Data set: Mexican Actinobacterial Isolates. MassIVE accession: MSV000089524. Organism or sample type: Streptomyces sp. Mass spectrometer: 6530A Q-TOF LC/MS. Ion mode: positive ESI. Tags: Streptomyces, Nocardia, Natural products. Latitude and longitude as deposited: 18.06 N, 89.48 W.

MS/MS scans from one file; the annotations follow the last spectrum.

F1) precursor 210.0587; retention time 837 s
strong (>30%): 73.011 [C3H5S+] 210.059 [C10H12NO2S+ precursor] 92.025 91.022 [C3H7OS+] 120.044 [C7H6NO+ (loss of C3H6OS)] 177.996
medium (5-30%): 136.999 192.003
weak (<5%): 57.029
F2) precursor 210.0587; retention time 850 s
strong (>30%): 210.059 [C10H12NO2S+ precursor] 91.022 [C3H7OS+]
medium (5-30%): 57.034 [C3H5O+] 120.042 82.895 208.134 73.008
F3) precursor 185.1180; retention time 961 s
strong (>30%): 55.053 [C4H7+] 73.027 [C3H5O2+]
medium (5-30%): 93.071 [C7H9+ (loss of C3H8O3)] 97.099 81.066
weak (<5%): 149.097 [C10H13O+ (loss of 2 H2O)]
F4) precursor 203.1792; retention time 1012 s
strong (>30%): 105.069 [C8H9+ (loss of C7H14)] 119.084 [C9H11+ (loss of C6H12)] 147.117 [C11H15+ (loss of C4H8)] 95.080
medium (5-30%): 91.053 [C7H7+] 81.072 161.126 93.073 55.052 121.097 133.104
weak (<5%): 192.157
F5) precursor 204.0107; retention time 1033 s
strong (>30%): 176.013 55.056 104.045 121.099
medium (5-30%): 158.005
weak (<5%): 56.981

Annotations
F1 (210.0587): Ion C10H12NO2S+, likely [M+H]+ of C10H11NO2S; structure open. Likely class: Phenols. (p = 0.94).
Ranked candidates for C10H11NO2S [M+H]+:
- 43% Aerugine, OCC1CSC(c2ccccc2O)=N1
- 57% none of these
F2 (210.0587): Composition C10H12NO2S+; not identified further. Likely class: Phenols.
F3 (185.1180): Ion C10H17O3+, likely [M+H]+ of C10H16O3; structure open.
Ranked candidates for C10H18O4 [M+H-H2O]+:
- 10% Sebacic acid, O=C(O)CCCCCCCCC(=O)O
- 90% none of these
F4 (203.1792): Composition C15H23+; not identified further.
F5 (204.0107): No annotation.
